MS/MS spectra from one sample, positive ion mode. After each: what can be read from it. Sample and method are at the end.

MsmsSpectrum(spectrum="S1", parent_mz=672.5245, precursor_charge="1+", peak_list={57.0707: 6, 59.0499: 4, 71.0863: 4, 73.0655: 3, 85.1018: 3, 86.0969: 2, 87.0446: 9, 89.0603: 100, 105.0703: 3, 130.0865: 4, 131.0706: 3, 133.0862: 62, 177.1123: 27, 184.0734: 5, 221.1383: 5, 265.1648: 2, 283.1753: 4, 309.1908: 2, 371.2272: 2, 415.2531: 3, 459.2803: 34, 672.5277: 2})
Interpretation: C34H74NO11+; most likely C34H70O11 as [M+NH4]+. No structure assigned. Class: Organooxygen compounds. Confidence 0.92. Retention time: 193 s.
Peak assignments: 57.0707: C4H9+; 59.0499: C3H7O+; 71.0863: C5H11+; 87.0446: C4H7O2+; 89.0603: C4H9O2+; 133.0862: C6H13O3+; 177.1123: C8H17O4+; 221.1383: C10H21O5+; 459.2803: C20H43O11+; 672.5277: C34H74NO11+ (precursor)
Structure candidates for C34H70O11 [M+NH4]+, most likely first: CCCCCCCCCCCCCCOCCOCCOCCOCCOCCOCCOCCOCCOCCOCCO 0.28; CCCCCCCCCCCCC(C)OCCOCCOCCOCCOCCOCCOCCOCCOCCOCCO (in silico) 0.05; other 0.67

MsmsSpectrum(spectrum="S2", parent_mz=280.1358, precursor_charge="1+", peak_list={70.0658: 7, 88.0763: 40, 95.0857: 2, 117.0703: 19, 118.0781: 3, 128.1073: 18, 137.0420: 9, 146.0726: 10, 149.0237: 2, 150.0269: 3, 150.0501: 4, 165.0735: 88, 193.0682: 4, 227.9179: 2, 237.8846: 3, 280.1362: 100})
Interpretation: Level 2: 2-Methyl-4'-(methylthio)-2-morpholinopropiophenone | C15H21NO2S | [M+H]+ | CSc1ccc(C(=O)C(C)(C)N2CCOCC2)cc1. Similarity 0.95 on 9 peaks. Retention time: 148 s.
Peak assignments: 70.0658: C4H8N+; 88.0763: C4H10NO+ (piece *N1CCOCC1); 117.0703: C9H9+; 128.1073: C7H14NO+ (piece *C(C)(C)N1CCOCC1); 137.0420: C8H9S+; 146.0726: C10H10O+•; 165.0735: C10H13S+; 193.0682: C11H13OS+ (piece *C(C)(C)C(=O)c1ccc(SC)cc1); 280.1362: C15H22NO2S+ (precursor)

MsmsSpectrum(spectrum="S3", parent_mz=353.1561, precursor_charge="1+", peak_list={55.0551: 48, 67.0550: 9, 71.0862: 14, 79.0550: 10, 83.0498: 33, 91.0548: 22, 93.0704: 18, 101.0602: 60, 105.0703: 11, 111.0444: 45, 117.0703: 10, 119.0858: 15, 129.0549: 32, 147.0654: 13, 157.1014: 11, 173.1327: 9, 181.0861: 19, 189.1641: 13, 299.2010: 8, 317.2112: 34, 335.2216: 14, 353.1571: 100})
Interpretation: Ion formula C16H26NaO7+; adduct and structure open. Another ion of the same compound would help confirm this. Confidence 0.93. Retention time: 150 s.
Peak assignments: 55.0551: C4H7+; 67.0550: C5H7+; 71.0862: C5H11+; 79.0550: C6H7+; 83.0498: C5H7O+; 91.0548: C7H7+; 93.0704: C7H9+; 101.0602: C5H9O2+; 105.0703: C8H9+; 111.0444: C6H7O2+; 117.0703: C9H9+; 119.0858: C9H11+; 129.0549: C6H9O3+; 147.0654: C6H11O4+; 157.1014: C12H13+; 173.1327: C13H17+; 181.0861: C10H13O3+; 189.1641: C14H21+; 353.1571: C16H26NaO7+ (precursor)

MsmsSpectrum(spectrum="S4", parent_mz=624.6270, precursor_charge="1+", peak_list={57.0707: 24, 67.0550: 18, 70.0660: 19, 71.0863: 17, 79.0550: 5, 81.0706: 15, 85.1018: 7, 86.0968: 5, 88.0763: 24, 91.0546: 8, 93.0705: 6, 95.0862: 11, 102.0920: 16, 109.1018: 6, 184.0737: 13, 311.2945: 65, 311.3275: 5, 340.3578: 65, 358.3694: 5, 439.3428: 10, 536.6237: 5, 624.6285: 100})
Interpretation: Ion formula C40H82NO3+; adduct and structure open. Class: Fatty Acyls. Confidence 0.99. Retention time: 345 s.
Peak assignments: 57.0707: C4H9+; 67.0550: C5H7+; 70.0660: C4H8N+; 71.0863: C5H11+; 79.0550: C6H7+; 81.0706: C6H9+; 85.1018: C6H13+; 86.0968: C5H12N+; 88.0763: C4H10NO+; 91.0546: C7H7+; 93.0705: C7H9+; 95.0862: C7H11+; 102.0920: C5H12NO+; 109.1018: C8H13+; 311.2945: C20H39O2+; 340.3578: C22H46NO+; 358.3694: C22H48NO2+; 624.6285: C40H82NO3+ (precursor)
Structure candidates for C40H81NO3 [M+H]+, most likely first: 2-[2-hydroxyethyl(octadecyl)amino]ethyl octadecanoate, CCCCCCCCCCCCCCCCCCN(CCO)CCOC(=O)CCCCCCCCCCCCCCCCC 0.48; other 0.52

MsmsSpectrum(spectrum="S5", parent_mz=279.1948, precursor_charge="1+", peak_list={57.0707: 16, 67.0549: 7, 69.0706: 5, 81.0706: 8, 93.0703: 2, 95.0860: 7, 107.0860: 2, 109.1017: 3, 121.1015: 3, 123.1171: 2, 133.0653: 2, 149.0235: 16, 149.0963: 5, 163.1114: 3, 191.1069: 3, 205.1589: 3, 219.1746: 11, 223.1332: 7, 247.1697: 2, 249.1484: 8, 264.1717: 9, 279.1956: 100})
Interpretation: Ion formula C17H27O3+; adduct and structure open. Confidence 0.99. Retention time: 180 s.
Peak assignments: 57.0707: C4H9+; 67.0549: C5H7+; 69.0706: C5H9+; 81.0706: C6H9+; 93.0703: C7H9+; 95.0860: C7H11+; 107.0860: C8H11+; 109.1017: C8H13+; 121.1015: C9H13+; 123.1171: C9H15+; 133.0653: C9H9O+; 149.0963: C10H13O+; 191.1069: C12H15O2+; 205.1589: C14H21O+; 219.1746: C15H23O+; 223.1332: C13H19O3+; 247.1697: C16H23O2+; 279.1956: C17H27O3+ (precursor)

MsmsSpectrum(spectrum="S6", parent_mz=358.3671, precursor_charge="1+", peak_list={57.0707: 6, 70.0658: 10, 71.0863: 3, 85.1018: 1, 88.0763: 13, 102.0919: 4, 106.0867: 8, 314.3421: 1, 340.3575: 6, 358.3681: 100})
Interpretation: Ion formula C22H48NO2+; adduct and structure open. Confidence 1.00. Retention time: 181 s.
Peak assignments: 57.0707: C4H9+; 71.0863: C5H11+; 85.1018: C6H13+; 314.3421: C20H44NO+; 340.3575: C22H46NO+; 358.3681: C22H48NO2+ (precursor)

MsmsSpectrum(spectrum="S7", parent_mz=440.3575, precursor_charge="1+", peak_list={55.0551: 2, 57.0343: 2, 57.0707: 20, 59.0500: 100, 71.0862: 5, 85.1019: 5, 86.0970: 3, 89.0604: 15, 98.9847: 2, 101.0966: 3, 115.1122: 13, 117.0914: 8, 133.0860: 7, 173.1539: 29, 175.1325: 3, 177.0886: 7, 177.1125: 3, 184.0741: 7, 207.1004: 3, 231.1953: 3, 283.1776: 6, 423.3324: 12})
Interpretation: C22H50NO7+; most likely C22H46O7 as [M+NH4]+. No structure assigned. Confidence 0.93. Retention time: 179 s.
Peak assignments: 57.0707: C4H9+; 59.0500: C3H7O+; 71.0862: C5H11+; 85.1019: C6H13+; 89.0604: C4H9O2+; 115.1122: C7H15O+; 117.0914: C6H13O2+; 133.0860: C6H13O3+; 173.1539: C10H21O2+; 283.1776: C12H27O7+; 423.3324: C22H47O7+
Structure candidates for C22H46O7 [M+NH4]+, most likely first: CCCCOCC(C)OCC(C)OCC(C)OCC(C)OCC(C)OCC(C)O 0.22; CCCCOC(C)COC(C)COC(C)COC(C)COC(C)COC(C)CO 0.12; other 0.66

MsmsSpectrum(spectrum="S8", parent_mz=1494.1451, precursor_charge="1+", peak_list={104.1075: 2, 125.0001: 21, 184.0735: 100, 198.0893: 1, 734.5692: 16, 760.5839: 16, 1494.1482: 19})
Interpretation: Unknown. Retention time: 214 s.

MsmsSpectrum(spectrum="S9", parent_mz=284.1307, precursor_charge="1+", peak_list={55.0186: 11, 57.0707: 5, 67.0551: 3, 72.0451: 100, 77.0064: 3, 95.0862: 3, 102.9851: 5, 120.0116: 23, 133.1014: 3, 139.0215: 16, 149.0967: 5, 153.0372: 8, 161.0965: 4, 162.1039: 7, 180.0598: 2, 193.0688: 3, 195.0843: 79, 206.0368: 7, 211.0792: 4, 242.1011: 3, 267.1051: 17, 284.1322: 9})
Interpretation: Best ion formula, uncertain: C14H22NO3S+. Confidence 0.83. Retention time: 148 s.
Peak assignments: 55.0186: C3H3O+; 57.0707: C4H9+; 72.0451: C3H6NO+; 102.9851: C3H3O2S+; 120.0116: C3H6NO2S+; 139.0215: C7H7OS+; 149.0967: C10H13O+; 153.0372: C8H9OS+; 195.0843: C11H15OS+; 267.1051: C14H19O3S+; 284.1322: C14H22NO3S+ (precursor)

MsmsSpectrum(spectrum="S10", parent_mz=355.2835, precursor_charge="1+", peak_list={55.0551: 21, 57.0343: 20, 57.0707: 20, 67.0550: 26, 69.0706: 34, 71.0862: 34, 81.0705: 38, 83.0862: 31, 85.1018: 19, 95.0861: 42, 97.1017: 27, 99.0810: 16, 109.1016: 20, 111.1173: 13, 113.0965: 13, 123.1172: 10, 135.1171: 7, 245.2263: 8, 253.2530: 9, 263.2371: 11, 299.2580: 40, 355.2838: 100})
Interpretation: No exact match. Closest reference: MG 16:1 ([M+H-H2O]+ 311.2581), shifted by +44.0262 (+C2H4O). (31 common, 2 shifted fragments) That gives C21H39O4+. The formula is firmer than the structure. Retention time: 181 s.
Peak assignments: 55.0551: C4H7+; 57.0343: C3H5O+; 57.0707: C4H9+; 67.0550: C5H7+; 69.0706: C5H9+; 71.0862: C5H11+; 81.0705: C6H9+; 83.0862: C6H11+; 85.1018: C6H13+; 95.0861: C7H11+; 97.1017: C7H13+; 99.0810: C6H11O+; 109.1016: C8H13+; 111.1173: C8H15+; 113.0965: C7H13O+; 123.1172: C9H15+; 135.1171: C10H15+; 263.2371: C18H31O+; 355.2838: C21H39O4+ (precursor)

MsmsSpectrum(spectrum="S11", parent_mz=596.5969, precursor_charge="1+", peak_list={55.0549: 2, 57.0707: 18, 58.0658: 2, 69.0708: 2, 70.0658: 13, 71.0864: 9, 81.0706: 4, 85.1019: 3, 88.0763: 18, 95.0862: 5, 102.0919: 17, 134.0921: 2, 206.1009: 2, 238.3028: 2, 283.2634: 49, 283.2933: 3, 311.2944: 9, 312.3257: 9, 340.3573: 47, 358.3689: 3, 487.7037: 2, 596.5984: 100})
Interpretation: Ion formula C38H78NO3+; adduct and structure open. Confidence 1.00. Retention time: 327 s.
Peak assignments: 55.0549: C4H7+; 57.0707: C4H9+; 69.0708: C5H9+; 71.0864: C5H11+; 81.0706: C6H9+; 85.1019: C6H13+; 95.0862: C7H11+; 283.2634: C18H35O2+; 311.2944: C20H39O2+; 340.3573: C22H46NO+; 358.3689: C22H48NO2+; 596.5984: C38H78NO3+ (precursor)

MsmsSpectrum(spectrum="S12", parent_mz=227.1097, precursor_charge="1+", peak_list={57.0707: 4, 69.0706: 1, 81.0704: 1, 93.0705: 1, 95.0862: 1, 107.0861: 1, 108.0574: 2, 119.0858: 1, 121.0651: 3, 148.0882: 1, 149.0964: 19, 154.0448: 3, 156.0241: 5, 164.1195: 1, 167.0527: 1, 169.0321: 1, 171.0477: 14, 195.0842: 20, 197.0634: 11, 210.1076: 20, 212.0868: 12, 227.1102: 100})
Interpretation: C12H19O2S+; most likely C12H18O2S as [M+H]+. No structure assigned. Class: Benzene and substituted derivatives. Confidence 0.94. Retention time: 155 s.
Peak assignments: 57.0707: C4H9+; 121.0651: C8H9O+; 149.0964: C10H13O+; 154.0448: C8H10OS+•; 156.0241: C7H8O2S+•; 167.0527: C9H11OS+; 169.0321: C8H9O2S+; 171.0477: C8H11O2S+; 195.0842: C11H15OS+; 197.0634: C10H13O2S+; 210.1076: C12H18OS+•; 212.0868: C11H16O2S+•; 227.1102: C12H19O2S+ (precursor)

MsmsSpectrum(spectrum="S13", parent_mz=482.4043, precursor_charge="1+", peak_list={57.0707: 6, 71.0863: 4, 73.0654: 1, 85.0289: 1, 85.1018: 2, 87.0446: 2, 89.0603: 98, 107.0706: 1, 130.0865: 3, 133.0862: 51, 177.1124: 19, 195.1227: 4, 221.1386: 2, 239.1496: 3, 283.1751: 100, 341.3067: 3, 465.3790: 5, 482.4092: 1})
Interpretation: C25H56NO7+; most likely C25H52O7 as [M+NH4]+. No structure assigned. Class: Organooxygen compounds. Confidence 0.92. Retention time: 191 s.
Peak assignments: 57.0707: C4H9+; 71.0863: C5H11+; 195.1227: C8H19O5+; 283.1751: C12H27O7+; 465.3790: C25H53O7+; 482.4092: C25H56NO7+ (precursor)
Structure candidates for C25H52O7 [M+NH4]+, most likely first: CCCCCCCCCCCCCOCCOCCOCCOCCOCCOCCO 0.28; CCCCCCCCCCCC(C)OCCOCCOCCOCCOCCOCCO (in silico) 0.06; other 0.66

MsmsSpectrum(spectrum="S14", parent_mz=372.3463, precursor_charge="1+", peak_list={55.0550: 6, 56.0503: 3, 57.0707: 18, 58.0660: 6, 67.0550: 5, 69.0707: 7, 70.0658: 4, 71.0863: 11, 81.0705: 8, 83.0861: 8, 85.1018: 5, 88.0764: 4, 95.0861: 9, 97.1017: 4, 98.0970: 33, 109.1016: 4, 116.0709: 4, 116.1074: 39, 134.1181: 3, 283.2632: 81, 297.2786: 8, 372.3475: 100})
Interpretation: Ion formula C22H46NO3+; adduct and structure open. Confidence 1.00. Retention time: 181 s.
Peak assignments: 55.0550: C4H7+; 56.0503: C3H6N+; 57.0707: C4H9+; 58.0660: C3H8N+; 67.0550: C5H7+; 69.0707: C5H9+; 70.0658: C4H8N+; 71.0863: C5H11+; 81.0705: C6H9+; 83.0861: C6H11+; 85.1018: C6H13+; 88.0764: C4H10NO+; 95.0861: C7H11+; 97.1017: C7H13+; 98.0970: C6H12N+; 109.1016: C8H13+; 116.0709: C5H10NO2+; 116.1074: C6H14NO+; 134.1181: C6H16NO2+; 283.2632: C18H35O2+; 372.3475: C22H46NO3+ (precursor)

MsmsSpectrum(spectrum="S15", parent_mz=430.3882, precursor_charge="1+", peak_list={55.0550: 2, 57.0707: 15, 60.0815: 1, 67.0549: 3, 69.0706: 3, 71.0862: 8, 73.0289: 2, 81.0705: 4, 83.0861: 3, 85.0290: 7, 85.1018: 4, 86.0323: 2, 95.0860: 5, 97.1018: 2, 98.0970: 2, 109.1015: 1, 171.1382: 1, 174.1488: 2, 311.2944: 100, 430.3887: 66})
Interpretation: Ion formula C25H52NO4+; adduct and structure open. Class: Fatty Acyls. Confidence 0.93. Retention time: 184 s.
Peak assignments: 57.0707: C4H9+; 71.0862: C5H11+; 85.0290: C4H5O2+; 85.1018: C6H13+; 95.0860: C7H11+; 311.2944: C20H39O2+; 430.3887: C25H52NO4+ (precursor)

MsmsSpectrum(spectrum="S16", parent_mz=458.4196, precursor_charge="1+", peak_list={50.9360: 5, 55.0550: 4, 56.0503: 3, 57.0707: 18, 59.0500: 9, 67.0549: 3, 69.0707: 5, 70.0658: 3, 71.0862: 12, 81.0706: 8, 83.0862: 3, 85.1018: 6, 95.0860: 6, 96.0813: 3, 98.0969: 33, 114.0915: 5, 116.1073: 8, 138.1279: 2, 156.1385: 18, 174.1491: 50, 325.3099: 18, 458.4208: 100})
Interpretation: Ion formula C27H56NO4+; adduct and structure open. Class: Fatty Acyls. Confidence 0.97. Retention time: 190 s.
Peak assignments: 55.0550: C4H7+; 56.0503: C3H6N+; 57.0707: C4H9+; 59.0500: C3H7O+; 67.0549: C5H7+; 69.0707: C5H9+; 70.0658: C4H8N+; 71.0862: C5H11+; 81.0706: C6H9+; 83.0862: C6H11+; 85.1018: C6H13+; 95.0860: C7H11+; 96.0813: C6H10N+; 98.0969: C6H12N+; 114.0915: C6H12NO+; 116.1073: C6H14NO+; 138.1279: C9H16N+; 156.1385: C9H18NO+; 174.1491: C9H20NO2+; 458.4208: C27H56NO4+ (precursor)
Structure candidates for C27H55NO4 [M+H]+, most likely first: CCCCCCCCCCCCCCCCCC(=O)OC(C)CN(CC(C)O)CC(C)O (in silico) 0.12; other 0.88

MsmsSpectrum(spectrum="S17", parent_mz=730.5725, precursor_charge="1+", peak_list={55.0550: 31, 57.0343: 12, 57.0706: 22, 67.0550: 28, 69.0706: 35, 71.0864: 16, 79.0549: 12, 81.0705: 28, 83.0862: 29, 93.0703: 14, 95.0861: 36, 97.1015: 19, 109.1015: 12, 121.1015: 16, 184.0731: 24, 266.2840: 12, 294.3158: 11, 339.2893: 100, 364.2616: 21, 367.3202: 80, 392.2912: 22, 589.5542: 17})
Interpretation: Ion formula C41H81NO7P+; adduct and structure open. Class: Glycerophospholipids. Confidence 1.00. Retention time: 283 s.
Peak assignments: 55.0550: C4H7+; 57.0343: C3H5O+; 57.0706: C4H9+; 67.0550: C5H7+; 69.0706: C5H9+; 71.0864: C5H11+; 79.0549: C6H7+; 81.0705: C6H9+; 83.0862: C6H11+; 93.0703: C7H9+; 95.0861: C7H11+; 97.1015: C7H13+; 109.1015: C8H13+; 121.1015: C9H13+; 184.0731: C9H12O4+•; 294.3158: C20H40N+; 339.2893: C21H39O3+; 364.2616: C18H39NO4P+

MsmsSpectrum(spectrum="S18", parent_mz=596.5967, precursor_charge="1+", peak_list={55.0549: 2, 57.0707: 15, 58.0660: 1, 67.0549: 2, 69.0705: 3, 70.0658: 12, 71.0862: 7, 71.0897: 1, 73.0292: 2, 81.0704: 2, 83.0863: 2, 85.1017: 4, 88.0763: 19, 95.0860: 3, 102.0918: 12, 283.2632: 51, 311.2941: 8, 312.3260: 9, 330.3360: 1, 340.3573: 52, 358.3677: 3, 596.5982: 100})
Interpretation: Ion formula C38H78NO3+; adduct and structure open. Confidence 1.00. Retention time: 305 s.
Peak assignments: 57.0707: C4H9+; 69.0705: C5H9+; 71.0862: C5H11+; 85.1017: C6H13+; 95.0860: C7H11+; 283.2632: C18H35O2+; 312.3260: C20H42NO+; 340.3573: C22H46NO+; 596.5982: C38H78NO3+ (precursor)

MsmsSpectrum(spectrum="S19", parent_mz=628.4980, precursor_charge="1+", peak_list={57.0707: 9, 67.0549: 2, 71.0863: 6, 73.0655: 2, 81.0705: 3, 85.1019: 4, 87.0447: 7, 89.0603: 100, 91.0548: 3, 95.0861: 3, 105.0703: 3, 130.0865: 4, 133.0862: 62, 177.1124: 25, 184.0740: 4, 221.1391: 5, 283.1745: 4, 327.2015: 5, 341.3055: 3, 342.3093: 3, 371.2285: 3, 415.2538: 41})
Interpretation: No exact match. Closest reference: Polidocanol, CCCCCCCCCCCCOCCOCCOCCOCCOCCOCCOCCOCCOCCO ([M+NH4]+ 600.4681), shifted by +28.0313 (+C2H4). 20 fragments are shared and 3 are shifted. Likely C32H66O10, observed as [M+NH4]+. The link is tentative. Retention time: 194 s.
Peak assignments: 57.0707: C4H9+; 71.0863: C5H11+; 73.0655: C4H9O+; 85.1019: C6H13+; 87.0447: C4H7O2+; 89.0603: C4H9O2+; 133.0862: C6H13O3+; 177.1124: C8H17O4+; 221.1391: C10H21O5+; 327.2015: C14H31O8+; 371.2285: C16H35O9+; 415.2538: C18H39O10+

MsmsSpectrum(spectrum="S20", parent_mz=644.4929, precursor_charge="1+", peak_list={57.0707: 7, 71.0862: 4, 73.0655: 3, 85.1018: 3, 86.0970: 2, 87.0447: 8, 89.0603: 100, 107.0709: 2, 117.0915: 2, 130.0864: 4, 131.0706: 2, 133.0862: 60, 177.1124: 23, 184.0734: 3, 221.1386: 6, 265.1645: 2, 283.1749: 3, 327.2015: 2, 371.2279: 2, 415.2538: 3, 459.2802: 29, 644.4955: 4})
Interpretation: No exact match. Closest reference: Polidocanol, CCCCCCCCCCCCOCCOCCOCCOCCOCCOCCOCCOCCOCCO ([M+NH4]+ 600.4681), shifted by +44.0262 (+C2H4O). 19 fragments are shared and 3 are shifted. That gives C32H66O11 ([M+NH4]+). The formula is firmer than the structure. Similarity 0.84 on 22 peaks. Retention time: 185 s.
Peak assignments: 57.0707: C4H9+; 71.0862: C5H11+; 73.0655: C4H9O+; 85.1018: C6H13+; 87.0447: C4H7O2+; 89.0603: C4H9O2+; 107.0709: C4H11O3+; 117.0915: C6H13O2+; 131.0706: C6H11O3+; 133.0862: C6H13O3+; 177.1124: C8H17O4+; 221.1386: C10H21O5+; 265.1645: C12H25O6+; 327.2015: C14H31O8+; 371.2279: C16H35O9+; 415.2538: C18H39O10+; 459.2802: C20H43O11+; 644.4955: C32H70NO11+ (precursor)

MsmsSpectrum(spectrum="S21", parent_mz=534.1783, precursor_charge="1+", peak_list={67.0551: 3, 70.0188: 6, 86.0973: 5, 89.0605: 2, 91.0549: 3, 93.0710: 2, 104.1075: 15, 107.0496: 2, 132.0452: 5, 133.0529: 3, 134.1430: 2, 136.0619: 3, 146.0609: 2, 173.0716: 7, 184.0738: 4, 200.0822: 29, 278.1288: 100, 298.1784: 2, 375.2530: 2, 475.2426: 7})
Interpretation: Not annotated. Retention time: 158 s.

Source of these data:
Sample origin: Mus musculus
Acquired on: Q Exactive Plus
Treatment: influenza A virus infection
Extract: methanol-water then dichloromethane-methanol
Health: influenza
Method: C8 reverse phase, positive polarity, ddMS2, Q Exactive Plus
Material: plasma
Latitude and longitude as deposited: 35.19 N, 97.44 W
Study: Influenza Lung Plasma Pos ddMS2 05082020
